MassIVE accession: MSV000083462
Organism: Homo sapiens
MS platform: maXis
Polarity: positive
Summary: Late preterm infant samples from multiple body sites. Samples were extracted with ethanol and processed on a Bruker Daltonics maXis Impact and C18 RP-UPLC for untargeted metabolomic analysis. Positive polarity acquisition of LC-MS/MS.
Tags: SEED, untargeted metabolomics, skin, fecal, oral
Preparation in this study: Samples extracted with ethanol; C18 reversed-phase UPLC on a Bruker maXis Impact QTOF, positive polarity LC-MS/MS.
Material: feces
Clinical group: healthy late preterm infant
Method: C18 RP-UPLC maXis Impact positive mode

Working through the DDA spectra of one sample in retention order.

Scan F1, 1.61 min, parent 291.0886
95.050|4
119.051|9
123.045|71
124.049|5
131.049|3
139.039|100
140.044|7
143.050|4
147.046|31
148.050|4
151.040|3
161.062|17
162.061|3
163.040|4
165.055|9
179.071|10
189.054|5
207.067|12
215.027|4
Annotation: Neutral formula C15H14O6 ([M+H]+); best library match epicatechin, SMILES Oc1cc(O)c2c(c1)OC(c1ccc(O)c(O)c1)C(O)C2. Could also be 3`,4,4`,5,7-Pentahydroxyflavan (Oc1cc(O)c2c(c1)OC(c1ccc(O)c(O)c1)CC2O).
Peak assignments: m/z 123.045 C7H7O2+ | m/z 131.049 C9H7O+ | m/z 139.039 C7H7O3+ | m/z 143.050 C10H7O+ | m/z 147.046 C9H7O2+ | m/z 151.040 C8H7O3+ | m/z 161.062 C10H9O2+ | m/z 163.040 C9H7O3+ | m/z 165.055 C9H9O3+ | m/z 179.071 C10H11O3+ | m/z 189.054 C11H9O3+ | m/z 207.067 C11H11O4+ (C4H4O2 lost)

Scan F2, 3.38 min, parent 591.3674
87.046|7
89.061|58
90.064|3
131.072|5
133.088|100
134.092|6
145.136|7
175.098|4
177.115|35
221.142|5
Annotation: C26H54O14, seen as [M+H]+; assigned to HO-PEG13-OH, OCCOCCOCCOCCOCCOCCOCCOCCOCCOCCOCCOCCOCCO. Class: Organooxygen compounds. Estimated probability 0.94.
Peak assignments: m/z 87.046 C4H7O2+ | m/z 89.061 C4H9O2+ (*CCOCCO) | m/z 131.072 C6H11O3+ | m/z 133.088 C6H13O3+ (*CCOCCOCCO)
Ranked candidates for C26H54O14 [M+H]+: 0.94 HO-PEG13-OH, OCCOCCOCCOCCOCCOCCOCCOCCOCCOCCOCCOCCOCCO | 0.06 not listed

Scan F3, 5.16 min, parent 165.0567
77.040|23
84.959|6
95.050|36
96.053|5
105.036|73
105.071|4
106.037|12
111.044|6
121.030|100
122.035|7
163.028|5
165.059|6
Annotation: Ion formula C9H9O3+; adduct and structure open. Estimated probability 1.00.
Peak assignments: m/z 77.040 C6H5+ (C3H4O3 lost) | m/z 95.050 C6H7O+ (C3H2O2 lost) | m/z 105.036 C7H5O+ (C2H4O2 lost) | m/z 111.044 C6H7O2+ (C3H2O lost) | m/z 121.030 C7H5O2+ (C2H4O lost)

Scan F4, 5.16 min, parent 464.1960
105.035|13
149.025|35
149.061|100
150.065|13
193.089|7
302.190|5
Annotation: Likely formula C23H26O9 ([M+NH4]+, ion C23H30NO9+). Estimated probability 0.97.
Peak assignments: m/z 105.035 C7H5O+ | m/z 149.025 C8H5O3+ | m/z 149.061 C9H9O2+
Ranked candidates for C23H26O9 [M+NH4]+: 0.23 O=C(OCCOCCOC(=O)c1ccccc1C(=O)OCCOCCO)c1ccccc1 (in silico) | 0.77 not listed

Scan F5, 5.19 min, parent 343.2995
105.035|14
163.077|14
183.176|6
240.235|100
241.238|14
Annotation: Ion formula C19H39N2O3+; adduct and structure open. Estimated probability 1.00.
Peak assignments: m/z 105.035 C7H5O+ | m/z 163.077 C10H11O2+ | m/z 183.176 C12H23O+ | m/z 240.235 C15H30NO+

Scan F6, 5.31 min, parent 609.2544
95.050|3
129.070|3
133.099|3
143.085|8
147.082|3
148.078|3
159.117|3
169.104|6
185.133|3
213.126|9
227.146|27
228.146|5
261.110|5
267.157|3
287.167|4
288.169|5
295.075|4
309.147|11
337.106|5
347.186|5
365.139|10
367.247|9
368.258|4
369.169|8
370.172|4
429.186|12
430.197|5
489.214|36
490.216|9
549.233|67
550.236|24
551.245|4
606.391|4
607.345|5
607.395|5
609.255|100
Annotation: Likely formula C28H42O13 ([M+Na]+, ion C28H42NaO13+). Estimated probability 0.93.
Peak assignments: m/z 95.050 C6H7O+ | m/z 143.085 C11H11+ | m/z 147.082 C10H11O+ | m/z 159.117 C12H15+ | m/z 185.133 C14H17+ | m/z 227.146 C16H19O+ | m/z 287.167 C18H23O3+ | m/z 365.139 C13H26NaO10+ | m/z 369.169 C20H26NaO5+ | m/z 429.186 C22H30NaO7+ | m/z 609.255 precursor

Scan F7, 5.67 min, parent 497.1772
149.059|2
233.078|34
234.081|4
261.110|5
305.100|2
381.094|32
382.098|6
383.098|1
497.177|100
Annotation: Likely formula C25H30O9 ([M+Na]+, ion C25H30NaO9+). Estimated probability 0.92.
Peak assignments: m/z 233.078 C11H14NaO4+ | m/z 381.094 C19H18NaO7+ | m/z 497.177 precursor

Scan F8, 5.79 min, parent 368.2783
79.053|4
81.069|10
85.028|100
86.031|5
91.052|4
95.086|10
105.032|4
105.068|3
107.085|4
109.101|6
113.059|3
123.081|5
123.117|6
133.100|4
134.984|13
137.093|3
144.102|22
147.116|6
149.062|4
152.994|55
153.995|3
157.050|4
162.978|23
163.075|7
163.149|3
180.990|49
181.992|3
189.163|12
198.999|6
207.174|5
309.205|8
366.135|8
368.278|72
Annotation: [M+H]+ of CAR 14:2, C21H37NO4 (rule-based lipid annotation).
Peak assignments: m/z 81.069 C6H9+ | m/z 85.028 C4H5O2+ | m/z 95.086 C7H11+ | m/z 107.085 C8H11+ | m/z 109.101 C8H13+ | m/z 123.081 C8H11O+ | m/z 123.117 C9H15+ | m/z 133.100 C10H13+ | m/z 144.102 C7H14NO2+ | m/z 147.116 C11H15+ | m/z 157.050 C7H9O4+ | m/z 163.075 C10H11O2+ | m/z 189.163 C14H21+ | m/z 207.174 C14H23O+ | m/z 309.205 C18H29O4+ (C3H9N lost) | m/z 368.278 precursor

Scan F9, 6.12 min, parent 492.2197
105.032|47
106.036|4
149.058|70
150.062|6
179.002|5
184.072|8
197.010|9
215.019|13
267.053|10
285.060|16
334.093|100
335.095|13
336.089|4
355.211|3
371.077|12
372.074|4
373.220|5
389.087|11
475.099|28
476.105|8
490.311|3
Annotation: No confident match or formula.

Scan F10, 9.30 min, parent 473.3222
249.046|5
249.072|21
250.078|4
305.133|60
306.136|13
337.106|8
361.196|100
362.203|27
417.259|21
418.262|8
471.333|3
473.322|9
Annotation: Likely formula C29H45O3P ([M+H]+, ion C29H46O3P+). Class: Benzene and substituted derivatives. Estimated probability 0.94.
Peak assignments: m/z 305.133 C17H22O3P+ | m/z 361.196 C21H30O3P+ | m/z 417.259 C25H38O3P+ (C4H8 lost) | m/z 473.322 precursor
Ranked candidates for C29H45O3P [M+H]+: 0.25 CC(C)(C)c1ccc(OP(C)(=O)Oc2ccc(C(C)(C)C)cc2C(C)(C)C)c(C(C)(C)C)c1 | 0.14 bis(2,4-ditert-butylphenyl) methyl phosphite, COP(Oc1ccc(C(C)(C)C)cc1C(C)(C)C)Oc1ccc(C(C)(C)C)cc1C(C)(C)C | 0.11 Cc1cc(C(C)(C)C)c(OP(O)Oc2ccc(C(C)(C)C)cc2C(C)(C)C)c(C(C)(C)C)c1 | 0.50 not listed

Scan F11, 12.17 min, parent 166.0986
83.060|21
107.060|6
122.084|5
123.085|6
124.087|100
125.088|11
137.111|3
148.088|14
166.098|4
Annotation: Likely formula C8H11N3O ([M+H]+, ion C8H12N3O+). Estimated probability 0.94.
Peak assignments: m/z 83.060 C4H7N2+ (C4H5NO lost) | m/z 107.060 C6H7N2+ (C2H5NO lost) | m/z 124.087 C6H10N3+ (C2H2O lost) | m/z 148.088 C8H10N3+ (H2O lost) | m/z 166.098 precursor
Ranked candidates for C8H11N3O [M+H]+: 0.05 N-(4,6-dimethylpyrimidin-2-yl)acetamide, CC(=O)Nc1nc(C)cc(C)n1 | 0.05 N-(2,5-dimethylpyrimidin-4-yl)acetamide, CC(=O)Nc1nc(C)ncc1C (in silico) | 0.90 not listed

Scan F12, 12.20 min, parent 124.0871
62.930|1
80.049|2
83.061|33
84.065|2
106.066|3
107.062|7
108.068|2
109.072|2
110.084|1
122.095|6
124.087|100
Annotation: Ion formula C6H10N3+; adduct and structure open. Estimated probability 1.00.
Peak assignments: m/z 80.049 C5H6N+ (CH4N2 lost) | m/z 83.061 C4H7N2+ (C2H3N lost) | m/z 107.062 C6H7N2+ (NH3 lost) | m/z 124.087 precursor
